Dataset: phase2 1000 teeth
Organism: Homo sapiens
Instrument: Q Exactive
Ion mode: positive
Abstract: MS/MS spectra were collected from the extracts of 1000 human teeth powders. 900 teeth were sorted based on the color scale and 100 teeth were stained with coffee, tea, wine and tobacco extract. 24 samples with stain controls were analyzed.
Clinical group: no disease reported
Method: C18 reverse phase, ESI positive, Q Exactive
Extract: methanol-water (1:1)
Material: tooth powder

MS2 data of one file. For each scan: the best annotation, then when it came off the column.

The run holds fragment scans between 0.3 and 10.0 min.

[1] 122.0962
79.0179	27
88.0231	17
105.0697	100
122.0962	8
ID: The ion is C8H12N+. Likely class: Benzene and substituted derivatives. RT 0.6 min.
Peak assignments: 122.0962 = C8H12N+ precursor | 105.0697 = C8H9+ loss of NH3

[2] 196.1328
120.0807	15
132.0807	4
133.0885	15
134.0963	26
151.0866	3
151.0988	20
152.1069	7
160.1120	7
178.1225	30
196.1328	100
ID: Level 2: 2,2'-[(4-Methylphenyl)imino]diethanol | C11H17NO2 | [M+H]+ | Cc1ccc(N(CCO)CCO)cc1 Isomers are not excluded. RT 0.9 min.
Peak assignments: 196.1328 = C11H18NO2+ precursor | 178.1225 = C11H16NO+ loss of H2O | 160.1120 = C11H14N+ loss of 2 H2O | 152.1069 = C9H14NO+ loss of C2H4O | 151.0988 = C9H13NO+• | 134.0963 = C9H12N+ loss of C2H6O2 | 132.0807 = C9H10N+ loss of C2H8O2 | 120.0807 = C8H10N+ loss of C3H8O2

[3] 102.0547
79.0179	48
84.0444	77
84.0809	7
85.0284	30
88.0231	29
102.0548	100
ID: Ion C4H8NO2+, likely [M+H]+ of C4H7NO2; structure open. RT 1.5 min.
Ranked candidates: 19% .gamma.-Amino-.beta.-hydroxybutyric acid, NCC(O)CC(=O)O as [M+H-H2O]+ | 4% 4-aminobut-2-enoic acid, NCC=CC(=O)O as [M+H]+ | 3% 3-iminobutanoic acid, CC(=N)CC(=O)O as [M+H]+ | 74% not listed
Peak assignments: 102.0548 = C4H8NO2+ precursor | 85.0284 = C4H5O2+ loss of NH3 | 84.0444 = C4H6NO+ loss of H2O

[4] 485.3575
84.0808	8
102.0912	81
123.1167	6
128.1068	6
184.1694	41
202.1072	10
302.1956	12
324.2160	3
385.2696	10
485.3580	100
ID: Ion C26H49N2O6+, likely [M+H]+ of C26H48N2O6; structure open. Likely class: Piperidines. RT 0.9 min.
Ranked candidates for C26H48N2O6 [M+H]+: 49% CC1(C)CC(OC(=O)CCC(=O)OC2CC(C)(C)N(CCO)C(C)(C)C2)CC(C)(C)N1CCO | 5% CCON1C(C)(C)CC(OC(=O)CCC(=O)OC2CC(C)(C)N(OCC)C(C)(C)C2)CC1(C)C | 46% not listed
Peak assignments: 485.3580 = C26H49N2O6+ precursor | 385.2696 = C20H37N2O5+ loss of C6H12O | 324.2160 = C18H30NO4+ loss of C8H19NO2 | 302.1956 = C15H28NO5+ loss of C11H21NO | 202.1072 = C9H16NO4+ | 184.1694 = C11H22NO+ | 128.1068 = C7H14NO+ | 123.1167 = C9H15+ | 102.0912 = C5H12NO+ | 84.0808 = C5H10N+

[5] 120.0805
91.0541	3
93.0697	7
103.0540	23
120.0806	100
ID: The ion is C8H10N+. RT 0.5 min.
Peak assignments: 120.0806 = C8H10N+ precursor | 103.0540 = C8H7+ loss of NH3 | 93.0697 = C7H9+ loss of HCN | 91.0541 = C7H7+ loss of CH3N

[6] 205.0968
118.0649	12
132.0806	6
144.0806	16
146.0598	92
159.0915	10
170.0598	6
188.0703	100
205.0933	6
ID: Neutral formula C11H12N2O2 ([M+H]+); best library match Tryptophan, SMILES C(N)(Cc1c[nH]c2ccccc12)C(=O)O. The spectrum does not separate it from O=C(O)CNCc1c[nH]c2ccccc12. Belongs to Indoles and derivatives. RT 0.7 min.
Peak assignments: 188.0703 = C11H10NO2+ loss of NH3 | 170.0598 = C11H8NO+ loss of H2O + NH3 | 159.0915 = C10H11N2+ loss of CH2O2 | 146.0598 = C9H8NO+ loss of C2H5NO | 144.0806 = C10H10N+ loss of CH3NO2 | 132.0806 = C9H10N+ loss of C2H3NO2 | 118.0649 = C8H8N+ loss of C3H5NO2

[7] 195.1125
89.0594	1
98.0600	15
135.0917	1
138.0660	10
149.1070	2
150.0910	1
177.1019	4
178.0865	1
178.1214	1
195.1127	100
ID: The ion is C10H15N2O2+. RT 0.6 min.
Peak assignments: 195.1127 = C10H15N2O2+ precursor | 178.0865 = C10H12NO2+ loss of NH3 | 177.1019 = C10H13N2O+ loss of H2O | 150.0910 = C9H12NO+ loss of CH3NO | 149.1070 = C9H13N2+ loss of CH2O2 | 135.0917 = C8H11N2+ loss of C2H4O2 | 98.0600 = C5H8NO+ loss of C5H7NO

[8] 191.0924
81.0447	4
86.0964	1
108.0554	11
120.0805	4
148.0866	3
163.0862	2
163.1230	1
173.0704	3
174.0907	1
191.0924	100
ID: Ion C9H11N4O+, likely [M+H]+ of C9H10N4O; structure open. RT 0.6 min.
Peak assignments: 191.0924 = C9H11N4O+ precursor | 174.0907 = C9H10N4+• | 148.0866 = C8H10N3+ loss of HNCO | 120.0805 = C8H10N+ loss of CHN3O | 108.0554 = C5H6N3+ loss of C4H5NO | 81.0447 = C4H5N2+ loss of C5H6N2O

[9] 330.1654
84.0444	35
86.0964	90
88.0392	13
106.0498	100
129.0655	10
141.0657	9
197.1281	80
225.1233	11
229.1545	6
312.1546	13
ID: The ion is C14H24N3O6+. Likely class: Carboxylic acids and derivatives. RT 1.3 min.
Ranked candidates: 12% Glu-Leu-Ser, CC(C)CC(NC(=O)C(N)CCC(=O)O)C(=O)NC(CO)C(=O)O as [M+H-H2O]+ | 7% CC(C)CC(NC(=O)C1CCC(=O)N1)C(=O)NC(CO)C(=O)O as [M+H]+ (in silico) | 4% Glu-Ile-Ser, CCC(C)C(NC(=O)C(N)CCC(=O)O)C(=O)NC(CO)C(=O)O as [M+H-H2O]+ | 77% not listed
Peak assignments: 312.1546 = C14H22N3O5+ loss of H2O | 229.1545 = C11H21N2O3+ loss of C3H3NO3 | 225.1233 = C11H17N2O3+ loss of C3H7NO3 | 197.1281 = C10H17N2O2+ loss of C4H7NO4 | 141.0657 = C6H9N2O2+ loss of C8H15NO4 | 129.0655 = C5H9N2O2+ | 106.0498 = C3H8NO3+ | 88.0392 = C3H6NO2+ | 86.0964 = C5H12N+ | 84.0444 = C4H6NO+

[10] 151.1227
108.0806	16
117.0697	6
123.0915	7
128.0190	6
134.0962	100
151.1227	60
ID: The ion is C9H15N2+. RT 0.8 min.
Peak assignments: 151.1227 = C9H15N2+ precursor | 134.0962 = C9H12N+ loss of NH3 | 123.0915 = C7H11N2+ loss of C2H4 | 108.0806 = C7H10N+ loss of C2H5N

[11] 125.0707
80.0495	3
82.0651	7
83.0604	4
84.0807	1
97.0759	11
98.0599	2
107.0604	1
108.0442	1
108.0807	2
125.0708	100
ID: Ion C6H9N2O+, likely [M+H]+ of C6H8N2O; structure open. RT 0.5 min.
Ranked candidates for C6H8N2O [M+H]+: 7% 4,6-dimethyl-1H-pyrimidin-2-one, Cc1cc(C)[nH]c(=O)n1 | 6% 6-methyl-2-methylidene-1H-pyrimidin-4-one, C=C1NC(=O)C=C(C)N1 | 87% not listed
Peak assignments: 125.0708 = C6H9N2O+ precursor | 108.0442 = C6H6NO+ loss of NH3 | 107.0604 = C6H7N2+ loss of H2O | 98.0599 = C5H8NO+ loss of HCN | 97.0759 = C5H9N2+ loss of CO | 83.0604 = C4H7N2+ loss of C2H2O | 82.0651 = C5H8N+ loss of HNCO | 80.0495 = C5H6N+ loss of CH3NO

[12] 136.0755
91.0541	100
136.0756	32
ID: The ion is C8H10NO+. Likely class: Benzene and substituted derivatives. RT 1.5 min.
Peak assignments: 136.0756 = C8H10NO+ precursor | 91.0541 = C7H7+ loss of CH3NO

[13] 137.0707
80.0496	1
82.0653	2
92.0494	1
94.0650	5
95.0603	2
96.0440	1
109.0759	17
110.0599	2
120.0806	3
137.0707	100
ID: The ion is C7H9N2O+. RT 0.7 min.
Peak assignments: 137.0707 = C7H9N2O+ precursor | 110.0599 = C6H8NO+ loss of HCN | 109.0759 = C6H9N2+ loss of CO | 96.0440 = C5H6NO+ loss of C2H3N | 95.0603 = C5H7N2+ loss of C2H2O | 94.0650 = C6H8N+ loss of HNCO | 92.0494 = C6H6N+ loss of CH3NO | 82.0653 = C5H8N+ loss of C2HNO | 80.0496 = C5H6N+ loss of C2H3NO

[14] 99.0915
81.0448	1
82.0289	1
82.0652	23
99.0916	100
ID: The ion is C5H11N2+. May be an in-source fragment. RT 0.4 min.
Peak assignments: 99.0916 = C5H11N2+ precursor | 82.0652 = C5H8N+ loss of NH3

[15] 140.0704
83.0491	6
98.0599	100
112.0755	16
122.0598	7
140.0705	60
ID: The ion is C7H10NO2+. RT 0.6 min.
Peak assignments: 140.0705 = C7H10NO2+ precursor | 122.0598 = C7H8NO+ loss of H2O | 112.0755 = C6H10NO+ loss of CO | 98.0599 = C5H8NO+ loss of C2H2O | 83.0491 = C5H7O+ loss of C2H3NO

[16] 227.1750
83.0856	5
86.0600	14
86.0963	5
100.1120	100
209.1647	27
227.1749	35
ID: The ion is C12H23N2O2+. RT 1.2 min.
Peak assignments: 227.1749 = C12H23N2O2+ precursor | 209.1647 = C12H21N2O+ loss of H2O | 100.1120 = C6H14N+ loss of C6H9NO2 | 86.0963 = C5H12N+ loss of C7H11NO2 | 86.0600 = C4H8NO+ loss of C8H15NO | 83.0856 = C6H11+ loss of C6H12N2O2

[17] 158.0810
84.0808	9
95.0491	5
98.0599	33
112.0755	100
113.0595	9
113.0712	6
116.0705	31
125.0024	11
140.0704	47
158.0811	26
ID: Ion C7H12NO3+, likely [M+H]+ of C7H11NO3; structure open. RT 0.6 min.
Ranked candidates for C7H11NO3 [M+H]+: 19% N-acetylproline, CC(=O)N1CCCC1C(=O)O | 81% not listed
Peak assignments: 158.0811 = C7H12NO3+ precursor | 140.0704 = C7H10NO2+ loss of H2O | 116.0705 = C5H10NO2+ loss of C2H2O | 113.0595 = C6H9O2+ loss of CH3NO | 112.0755 = C6H10NO+ loss of CH2O2 | 98.0599 = C5H8NO+ loss of C2H4O2 | 95.0491 = C6H7O+ loss of CH5NO2 | 84.0808 = C5H10N+ loss of C2H2O3

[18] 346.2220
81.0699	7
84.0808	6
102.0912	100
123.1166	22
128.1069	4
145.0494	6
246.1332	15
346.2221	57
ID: The ion is C17H32NO6+. RT 0.6 min.
Peak assignments: 346.2221 = C17H32NO6+ precursor | 246.1332 = C11H20NO5+ loss of C6H12O | 145.0494 = C6H9O4+ | 128.1069 = C7H14NO+ | 123.1166 = C9H15+ | 102.0912 = C5H12NO+ | 84.0808 = C5H10N+ | 81.0699 = C6H9+

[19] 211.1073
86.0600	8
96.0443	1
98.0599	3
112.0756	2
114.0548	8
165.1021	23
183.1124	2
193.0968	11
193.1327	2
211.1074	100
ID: The ion is C10H15N2O3+. Likely class: Carboxylic acids and derivatives. RT 0.5 min.
Ranked candidates for C10H14N2O3 [M+H]+: 24% Pelopurin A, O=C1C2CCCN2C(=O)C2(O)CCCN12 | 16% Cyclic-Pro-hyp, O=C1C2CC(O)CN2C(=O)C2CCCN12 | 10% C=CCC1C(=O)N2CCCC2C(=O)N1O | 50% not listed
Peak assignments: 211.1074 = C10H15N2O3+ precursor | 193.0968 = C10H13N2O2+ loss of H2O | 183.1124 = C9H15N2O2+ loss of CO | 165.1021 = C9H13N2O+ loss of CH2O2 | 114.0548 = C5H8NO2+ loss of C5H7NO | 112.0756 = C6H10NO+ loss of C4H5NO2 | 98.0599 = C5H8NO+ loss of C5H7NO2 | 96.0443 = C5H6NO+ loss of C5H9NO2 | 86.0600 = C4H8NO+ loss of C6H7NO2

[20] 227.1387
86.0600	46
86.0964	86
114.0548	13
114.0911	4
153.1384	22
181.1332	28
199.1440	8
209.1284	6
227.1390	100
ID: Ion C11H19N2O3+, likely [M+H]+ of C11H18N2O3; structure open. Likely class: Carboxylic acids and derivatives. RT 1.6 min.
Ranked candidates for C11H18N2O3 [M+H]+: 27% CC(C)CC1NC(=O)C2C(O)CCN2C1=O | 12% cyclo(L-Leu-L-4-Hyp), CC(C)CC1NC(=O)C2CC(O)CN2C1=O | 9% cyclo(2-Hydroxy-Pro-Leu), CC(C)CC1NC(=O)C2(O)CCCN2C1=O | 6% CCC(C)C1NC(=O)C2C(O)CCN2C1=O | 6% CC(C)CC1N=C(O)C2CCC(O)N2C1=O | 40% not listed
Peak assignments: 227.1390 = C11H19N2O3+ precursor | 209.1284 = C11H17N2O2+ loss of H2O | 199.1440 = C10H19N2O2+ loss of CO | 181.1332 = C10H17N2O+ loss of CH2O2 | 153.1384 = C9H17N2+ loss of C2H2O3 | 114.0911 = C6H12NO+ loss of C5H7NO2 | 114.0548 = C5H8NO2+ loss of C6H11NO | 86.0964 = C5H12N+ loss of C6H7NO3 | 86.0600 = C4H8NO+ loss of C7H11NO2

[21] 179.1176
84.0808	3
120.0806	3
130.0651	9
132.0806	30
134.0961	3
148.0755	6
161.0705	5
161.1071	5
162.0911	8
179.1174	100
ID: The ion is C10H15N2O+. Likely class: Pyridines and derivatives. RT 0.5 min.
Peak assignments: 179.1174 = C10H15N2O+ precursor | 162.0911 = C10H12NO+ loss of NH3 | 161.1071 = C10H13N2+ loss of H2O | 148.0755 = C9H10NO+ loss of CH5N | 134.0961 = C9H12N+ loss of CH3NO | 132.0806 = C9H10N+ loss of CH5NO | 130.0651 = C9H8N+ loss of CH7NO | 120.0806 = C8H10N+ loss of C2H5NO | 84.0808 = C5H10N+ loss of C5H5NO

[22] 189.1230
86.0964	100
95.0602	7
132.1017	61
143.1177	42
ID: Ion C8H17N2O3+, likely [M+H]+ of C8H16N2O3; structure open. RT 0.6 min.
Ranked candidates for C8H16N2O3 [M+H]+: 16% Gly-Ile, CCC(C)C(NC(=O)CN)C(=O)O | 12% Gly-Leu, CC(C)CC(NC(=O)CN)C(=O)O | 72% not listed
Peak assignments: 143.1177 = C7H15N2O+ loss of CH2O2 | 132.1017 = C6H14NO2+ loss of C2H3NO | 95.0602 = C5H7N2+ loss of C3H10O3 | 86.0964 = C5H12N+ loss of C3H5NO3

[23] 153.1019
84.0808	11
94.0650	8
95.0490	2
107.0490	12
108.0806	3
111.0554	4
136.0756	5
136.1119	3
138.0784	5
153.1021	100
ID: The ion is C8H13N2O+. RT 1.4 min.
Peak assignments: 153.1021 = C8H13N2O+ precursor | 138.0784 = C7H10N2O+• | 136.0756 = C8H10NO+ loss of NH3 | 111.0554 = C5H7N2O+ loss of C3H6 | 108.0806 = C7H10N+ loss of CH3NO | 107.0490 = C7H7O+ loss of CH6N2 | 95.0490 = C6H7O+ loss of C2H6N2 | 94.0650 = C6H8N+ loss of C2H5NO | 84.0808 = C5H10N+ loss of C3H3NO

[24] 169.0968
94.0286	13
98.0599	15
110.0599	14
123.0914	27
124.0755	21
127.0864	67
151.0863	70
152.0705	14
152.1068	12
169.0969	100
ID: The ion is C8H13N2O2+. RT 0.5 min.
Peak assignments: 169.0969 = C8H13N2O2+ precursor | 152.0705 = C8H10NO2+ loss of NH3 | 151.0863 = C8H11N2O+ loss of H2O | 127.0864 = C6H11N2O+ loss of C2H2O | 124.0755 = C7H10NO+ loss of CH3NO | 123.0914 = C7H11N2+ loss of CH2O2 | 110.0599 = C6H8NO+ loss of C2H5NO | 98.0599 = C5H8NO+ loss of C3H5NO | 94.0286 = C5H4NO+ loss of C3H9NO

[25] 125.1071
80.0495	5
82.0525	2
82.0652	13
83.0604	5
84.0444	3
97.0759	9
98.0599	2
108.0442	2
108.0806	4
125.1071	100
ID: The ion is C7H13N2+. RT 0.5 min.
Peak assignments: 125.1071 = C7H13N2+ precursor | 108.0806 = C7H10N+ loss of NH3 | 97.0759 = C5H9N2+ loss of C2H4 | 83.0604 = C4H7N2+ loss of C3H6 | 82.0652 = C5H8N+ loss of C2H5N | 80.0495 = C5H6N+ loss of C2H7N

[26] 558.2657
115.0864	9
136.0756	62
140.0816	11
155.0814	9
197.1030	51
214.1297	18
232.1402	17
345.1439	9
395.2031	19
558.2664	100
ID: Ion C26H36N7O7+, likely [M+H]+ of C26H35N7O7; structure open. Likely class: Polypeptides. RT 1.0 min.
Ranked candidates for C26H35N7O7 [M+H]+: 13% N=C(N)NCCCC(NC(=O)CN)C(=O)NC(Cc1ccc(O)cc1)C(=O)NC(Cc1ccc(O)cc1)C(=O)O (in silico) | 87% not listed
Peak assignments: 558.2664 = C26H36N7O7+ precursor | 395.2031 = C17H27N6O5+ loss of C9H9NO2 | 345.1439 = C18H21N2O5+ | 232.1402 = C8H18N5O3+ | 214.1297 = C8H16N5O2+ | 197.1030 = C8H13N4O2+ | 155.0814 = C7H11N2O2+ | 140.0816 = C6H10N3O+ | 136.0756 = C8H10NO+ | 115.0864 = C5H11N2O+

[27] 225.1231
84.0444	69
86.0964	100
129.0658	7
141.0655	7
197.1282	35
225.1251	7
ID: The ion is C11H17N2O3+. RT 1.3 min.
Peak assignments: 225.1251 = C11H17N2O3+ precursor | 197.1282 = C10H17N2O2+ loss of CO | 141.0655 = C6H9N2O2+ loss of C5H8O | 129.0658 = C5H9N2O2+ loss of C6H8O | 86.0964 = C5H12N+ loss of C6H5NO3 | 84.0444 = C4H6NO+ loss of C7H11NO2

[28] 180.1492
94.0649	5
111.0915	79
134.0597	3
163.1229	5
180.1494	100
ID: The ion is C10H18N3+. RT 0.7 min.
Peak assignments: 180.1494 = C10H18N3+ precursor | 163.1229 = C10H15N2+ loss of NH3 | 111.0915 = C6H11N2+ loss of C4H7N | 94.0649 = C6H8N+ loss of C4H10N2

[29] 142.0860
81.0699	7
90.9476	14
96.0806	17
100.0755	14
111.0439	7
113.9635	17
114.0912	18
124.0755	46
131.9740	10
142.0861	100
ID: The ion is C7H12NO2+. RT 0.6 min.
Peak assignments: 142.0861 = C7H12NO2+ precursor | 124.0755 = C7H10NO+ loss of H2O | 114.0912 = C6H12NO+ loss of CO | 111.0439 = C6H7O2+ loss of CH5N | 100.0755 = C5H10NO+ loss of C2H2O | 96.0806 = C6H10N+ loss of CH2O2 | 81.0699 = C6H9+ loss of CH3NO2

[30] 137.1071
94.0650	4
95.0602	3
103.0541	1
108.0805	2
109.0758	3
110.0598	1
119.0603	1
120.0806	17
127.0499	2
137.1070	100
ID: The ion is C8H13N2+. RT 0.5 min.
Peak assignments: 137.1070 = C8H13N2+ precursor | 120.0806 = C8H10N+ loss of NH3 | 109.0758 = C6H9N2+ loss of C2H4 | 108.0805 = C7H10N+ loss of CH3N | 95.0602 = C5H7N2+ loss of C3H6 | 94.0650 = C6H8N+ loss of C2H5N

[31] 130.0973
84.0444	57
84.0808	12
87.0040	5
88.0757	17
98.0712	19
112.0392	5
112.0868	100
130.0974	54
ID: The ion is C5H12N3O+. RT 0.4 min.
Ranked candidates for C5H11N3O [M+H]+: 6% 2-hydroxypyrrolidine-1-carboximidamide, N=C(N)N1CCCC1O | 5% 4-guanidinobutanal, N=C(N)NCCCC=O | 89% not listed
Peak assignments: 130.0974 = C5H12N3O+ precursor | 112.0868 = C5H10N3+ loss of H2O | 98.0712 = C4H8N3+ loss of CH4O | 88.0757 = C4H10NO+ loss of CH2N2 | 84.0444 = C4H6NO+ loss of CH6N2

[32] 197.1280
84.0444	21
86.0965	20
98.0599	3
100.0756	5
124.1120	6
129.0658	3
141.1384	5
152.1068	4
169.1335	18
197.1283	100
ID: The ion is C10H17N2O2+. RT 1.3 min.
Peak assignments: 197.1283 = C10H17N2O2+ precursor | 169.1335 = C9H17N2O+ loss of CO | 152.1068 = C9H14NO+ loss of CH3NO | 141.1384 = C8H17N2+ loss of C2O2 | 129.0658 = C5H9N2O2+ loss of C5H8 | 124.1120 = C8H14N+ loss of C2H3NO2 | 100.0756 = C5H10NO+ loss of C5H7NO | 98.0599 = C5H8NO+ loss of C5H9NO | 86.0965 = C5H12N+ loss of C5H5NO2 | 84.0444 = C4H6NO+ loss of C6H11NO

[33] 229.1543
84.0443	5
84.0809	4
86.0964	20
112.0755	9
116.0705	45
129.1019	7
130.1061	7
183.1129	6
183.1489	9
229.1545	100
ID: Ion C11H21N2O3+, likely [M+H]+ of C11H20N2O3; structure open. Likely class: Carboxylic acids and derivatives. RT 0.7 min.
Ranked candidates for C11H20N2O3 [M+H]+: 5% Leucylproline, CC(C)CC(N)C(=O)N1CCCC1C(=O)O | 4% Pro-ile, CCC(C)C(NC(=O)C1CCCN1)C(=O)O | 4% H-Ile-Pro-OH, CCC(C)C(N)C(=O)N1CCCC1C(=O)O | 87% not listed
Peak assignments: 229.1545 = C11H21N2O3+ precursor | 183.1489 = C10H19N2O+ loss of CH2O2 | 183.1129 = C9H15N2O2+ loss of C2H6O | 129.1019 = C6H13N2O+ loss of C5H8O2 | 116.0705 = C5H10NO2+ loss of C6H11NO | 112.0755 = C6H10NO+ loss of C5H11NO2 | 86.0964 = C5H12N+ loss of C6H9NO3 | 84.0809 = C5H10N+ loss of C6H11NO3 | 84.0443 = C4H6NO+ loss of C7H15NO2

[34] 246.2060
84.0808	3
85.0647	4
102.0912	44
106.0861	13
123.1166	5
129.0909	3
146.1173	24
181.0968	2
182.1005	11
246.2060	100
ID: The ion is C13H28NO3+. RT 0.4 min.
Ranked candidates for C13H27NO3 [M+H]+: 20% CC1(C)CC(O)CC(C)(C)N1CCOCCO (in silico) | 7% CC1(C)CC(OCCO)CC(C)(C)N1CCO | 73% not listed
Peak assignments: 246.2060 = C13H28NO3+ precursor | 146.1173 = C7H16NO2+ loss of C6H12O | 129.0909 = C7H13O2+ loss of C6H15NO | 123.1166 = C9H15+ loss of C4H13NO3 | 106.0861 = C4H12NO2+ loss of C9H16O | 102.0912 = C5H12NO+ loss of C8H16O2 | 85.0647 = C5H9O+ loss of C8H19NO2 | 84.0808 = C5H10N+ loss of C8H18O3

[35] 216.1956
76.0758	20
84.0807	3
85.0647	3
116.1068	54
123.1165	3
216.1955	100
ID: The ion is C12H26NO2+. RT 0.5 min.
Peak assignments: 216.1955 = C12H26NO2+ precursor | 123.1165 = C9H15+ loss of C3H11NO2 | 116.1068 = C6H14NO+ loss of C6H12O | 85.0647 = C5H9O+ loss of C7H17NO | 84.0807 = C5H10N+ loss of C7H16O2 | 76.0758 = C3H10NO+ loss of C9H16O

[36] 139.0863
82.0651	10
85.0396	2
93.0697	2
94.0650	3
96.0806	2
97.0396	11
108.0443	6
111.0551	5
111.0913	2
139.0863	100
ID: The ion is C7H11N2O+. RT 1.5 min.
Peak assignments: 139.0863 = C7H11N2O+ precursor | 111.0913 = C6H11N2+ loss of CO | 111.0551 = C5H7N2O+ loss of C2H4 | 108.0443 = C6H6NO+ loss of CH5N | 97.0396 = C4H5N2O+ loss of C3H6 | 96.0806 = C6H10N+ loss of HNCO | 94.0650 = C6H8N+ loss of CH3NO | 85.0396 = C3H5N2O+ loss of C4H6 | 82.0651 = C5H8N+ loss of C2H3NO

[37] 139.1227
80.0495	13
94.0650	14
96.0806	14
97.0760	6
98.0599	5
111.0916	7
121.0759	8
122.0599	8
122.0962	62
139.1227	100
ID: The ion is C8H15N2+. RT 0.7 min.
Peak assignments: 139.1227 = C8H15N2+ precursor | 122.0962 = C8H12N+ loss of NH3 | 111.0916 = C6H11N2+ loss of C2H4 | 97.0760 = C5H9N2+ loss of C3H6 | 96.0806 = C6H10N+ loss of C2H5N | 94.0650 = C6H8N+ loss of C2H7N | 80.0495 = C5H6N+ loss of C3H9N

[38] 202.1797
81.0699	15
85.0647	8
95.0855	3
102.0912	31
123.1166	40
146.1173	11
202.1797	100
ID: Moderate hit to 4-Hydroxy-1-(2-hydroxyethyl)-2,2,6,6-tetramethylpiperidine, CC1(C)CC(O)CC(C)(C)N1CCO; C11H23NO2 as [M+H]+. The formula is firmer than the structure. RT 1.4 min.
Peak assignments: 202.1797 = C11H24NO2+ precursor | 146.1173 = C7H16NO2+ loss of C4H8 | 123.1166 = C9H15+ loss of C2H9NO2 | 102.0912 = C5H12NO+ loss of C6H12O | 85.0647 = C5H9O+ loss of C6H15NO | 81.0699 = C6H9+ loss of C5H15NO2
